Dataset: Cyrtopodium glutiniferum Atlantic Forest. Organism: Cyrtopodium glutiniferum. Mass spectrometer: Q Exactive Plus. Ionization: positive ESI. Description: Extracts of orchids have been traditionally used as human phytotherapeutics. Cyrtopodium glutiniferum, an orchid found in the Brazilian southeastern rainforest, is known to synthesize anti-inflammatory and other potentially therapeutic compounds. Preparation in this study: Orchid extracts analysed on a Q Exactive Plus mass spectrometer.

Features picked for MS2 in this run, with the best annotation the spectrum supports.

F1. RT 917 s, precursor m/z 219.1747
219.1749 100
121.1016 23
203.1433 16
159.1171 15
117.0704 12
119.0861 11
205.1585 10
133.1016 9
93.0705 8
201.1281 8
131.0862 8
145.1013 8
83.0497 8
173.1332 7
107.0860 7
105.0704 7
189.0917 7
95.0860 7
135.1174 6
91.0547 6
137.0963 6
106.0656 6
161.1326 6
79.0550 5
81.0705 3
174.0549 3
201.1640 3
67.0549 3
The ion is C15H23O+. Estimated probability 1.00.
Assigned peaks: 219.1749 = precursor; 203.1433 = C14H19O+; 201.1640 = C15H21+; 173.1332 = C13H17+; 161.1326 = C12H17+; 159.1171 = C12H15+; 145.1013 = C11H13+; 137.0963 = C9H13O+; 135.1174 = C10H15+; 133.1016 = C10H13+; 131.0862 = C10H11+; 121.1016 = C9H13+; 119.0861 = C9H11+; 117.0704 = C9H9+; 107.0860 = C8H11+; 105.0704 = C8H9+; 95.0860 = C7H11+; 93.0705 = C7H9+; 91.0547 = C7H7+; 83.0497 = C5H7O+; 81.0705 = C6H9+; 79.0550 = C6H7+; 67.0549 = C5H7+

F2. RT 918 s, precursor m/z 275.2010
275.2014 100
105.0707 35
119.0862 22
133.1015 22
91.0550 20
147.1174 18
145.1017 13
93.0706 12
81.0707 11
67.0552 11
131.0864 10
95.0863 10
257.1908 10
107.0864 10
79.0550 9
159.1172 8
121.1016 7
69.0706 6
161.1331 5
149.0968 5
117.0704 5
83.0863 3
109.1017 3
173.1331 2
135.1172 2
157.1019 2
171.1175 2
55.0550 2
The ion is C18H27O2+. Class: Fatty Acyls. Estimated probability 1.00.
Assigned peaks: 275.2014 = precursor; 257.1908 = C18H25O+; 173.1331 = C13H17+; 171.1175 = C13H15+; 161.1331 = C12H17+; 159.1172 = C12H15+; 157.1019 = C12H13+; 149.0968 = C10H13O+; 147.1174 = C11H15+; 145.1017 = C11H13+; 135.1172 = C10H15+; 133.1015 = C10H13+; 131.0864 = C10H11+; 121.1016 = C9H13+; 119.0862 = C9H11+; 117.0704 = C9H9+; 109.1017 = C8H13+; 107.0864 = C8H11+; 105.0707 = C8H9+; 95.0863 = C7H11+; 93.0706 = C7H9+; 91.0550 = C7H7+; 83.0863 = C6H11+; 81.0707 = C6H9+; 79.0550 = C6H7+; 69.0706 = C5H9+; 67.0552 = C5H7+; 55.0550 = C4H7+

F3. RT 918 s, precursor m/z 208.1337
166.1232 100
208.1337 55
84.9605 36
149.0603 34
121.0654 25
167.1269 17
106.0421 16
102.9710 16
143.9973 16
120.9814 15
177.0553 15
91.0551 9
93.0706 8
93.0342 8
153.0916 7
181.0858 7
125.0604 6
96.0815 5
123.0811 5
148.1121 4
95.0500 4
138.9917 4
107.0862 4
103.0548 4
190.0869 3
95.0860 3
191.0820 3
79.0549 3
The ion is C12H18NO2+. Estimated probability 0.98.
Assigned peaks: 208.1337 = precursor; 166.1232 = C10H16NO+; 153.0916 = C9H13O2+; 149.0603 = C9H9O2+; 148.1121 = C10H14N+; 125.0604 = C7H9O2+; 123.0811 = C8H11O+; 121.0654 = C8H9O+; 106.0421 = C7H6O+•; 96.0815 = C6H10N+; 95.0500 = C6H7O+; 93.0706 = C7H9+; 93.0342 = C6H5O+; 91.0551 = C7H7+
